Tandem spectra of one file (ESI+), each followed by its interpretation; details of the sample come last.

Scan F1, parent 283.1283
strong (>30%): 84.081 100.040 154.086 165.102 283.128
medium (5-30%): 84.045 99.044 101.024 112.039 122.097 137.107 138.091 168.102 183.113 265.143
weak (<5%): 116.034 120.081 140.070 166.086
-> Ion formula C13H19N2O5+; adduct and structure open. Estimated probability 0.97. It comes off at 229 s.
Annotated peaks: 283.128 precursor; 183.113 C9H15N2O2+; 168.102 C9H14NO2+; 166.086 C9H12NO2+; 165.102 C9H13N2O+; 154.086 C8H12NO2+; 138.091 C8H12NO+; 137.107 C8H13N2+; 122.097 C8H12N+; 112.039 C5H6NO2+; 101.024 C4H5O3+; 100.040 C4H6NO2+; 99.044 C5H7O2+; 84.081 C5H10N+; 84.045 C4H6NO+

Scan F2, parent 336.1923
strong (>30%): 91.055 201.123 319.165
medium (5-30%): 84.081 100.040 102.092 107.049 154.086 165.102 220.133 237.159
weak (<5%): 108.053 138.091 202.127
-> C17H26N3O4+; most likely C17H25N3O4 as [M+H]+. No structure assigned. Likely class: Benzene and substituted derivatives. Estimated probability 0.95. It comes off at 237 s.
Annotated peaks: 319.165 C17H23N2O4+ loss of NH3; 237.159 C13H21N2O2+ loss of C4H5NO2; 220.133 C13H18NO2+; 201.123 C9H17N2O3+; 165.102 C9H13N2O+; 154.086 C8H12NO2+; 107.049 C7H7O+; 102.092 C5H12NO+; 100.040 C4H6NO2+; 91.055 C7H7+; 84.081 C5H10N+

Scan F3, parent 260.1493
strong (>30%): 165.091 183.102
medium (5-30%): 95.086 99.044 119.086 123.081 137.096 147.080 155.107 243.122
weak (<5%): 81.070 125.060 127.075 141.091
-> C12H22NO5+; most likely C12H18O5 as [M+NH4]+. No structure assigned. Estimated probability 0.99. It comes off at 234 s.
Annotated peaks: 243.122 C12H19O5+ loss of NH3; 183.102 C10H15O3+ loss of C2H7NO2; 165.091 C10H13O2+ loss of C2H9NO3; 155.107 C9H15O2+; 147.080 C10H11O+; 137.096 C9H13O+; 127.075 C7H11O2+; 123.081 C8H11O+; 119.086 C9H11+; 99.044 C5H7O2+; 95.086 C7H11+
Ranked candidates for C12H18O5 [M+NH4]+: [(5R,10S)-10-methyl-2,7-dioxooxecan-5-yl] acetate, CC(=O)OC1CCC(=O)OC(C)CCC(=O)C1 0.14; something else 0.86

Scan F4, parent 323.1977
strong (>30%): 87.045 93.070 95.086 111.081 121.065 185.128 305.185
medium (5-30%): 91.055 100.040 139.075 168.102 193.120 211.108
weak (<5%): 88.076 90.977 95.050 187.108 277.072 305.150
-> Tentative composition C17H27N2O4+. Estimated probability 0.64. It comes off at 239 s.
Annotated peaks: 305.185 C17H25N2O3+ loss of H2O; 211.108 C10H15N2O3+; 193.120 C7H17N2O4+; 185.128 C9H17N2O2+; 168.102 C9H14NO2+; 139.075 C8H11O2+; 121.065 C8H9O+; 111.081 C7H11O+; 100.040 C4H6NO2+; 95.086 C7H11+; 95.050 C6H7O+; 93.070 C7H9+; 91.055 C7H7+; 88.076 C4H10NO+; 87.045 C4H7O2+

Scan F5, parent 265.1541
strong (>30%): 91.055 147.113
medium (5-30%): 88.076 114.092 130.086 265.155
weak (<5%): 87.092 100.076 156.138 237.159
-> C14H21N2O3+; most likely C14H20N2O3 as [M+H]+. No structure assigned. Likely class: Benzene and substituted derivatives. Estimated probability 0.95. It comes off at 233 s.
Annotated peaks: 265.155 precursor; 156.138 C9H18NO+; 147.113 C6H15N2O2+; 130.086 C6H12NO2+; 114.092 C6H12NO+; 100.076 C5H10NO+; 91.055 C7H7+; 88.076 C4H10NO+
Ranked candidates for C14H20N2O3 [M+H]+: CC(=O)NCCCCN(O)C(=O)Cc1ccccc1 (in silico) 0.16; something else 0.84

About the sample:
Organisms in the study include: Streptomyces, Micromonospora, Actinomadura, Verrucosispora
Mass spectrometer: Q Exactive
Preparation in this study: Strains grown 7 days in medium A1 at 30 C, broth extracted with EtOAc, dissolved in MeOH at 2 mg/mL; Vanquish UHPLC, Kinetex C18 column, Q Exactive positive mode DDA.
Time: 7 days
Extract: ethyl acetate
Medium: medium A1
Method: Q Exactive, C18, positive mode
Material: bacterial culture crude extract
Strain: PTE-009
Project: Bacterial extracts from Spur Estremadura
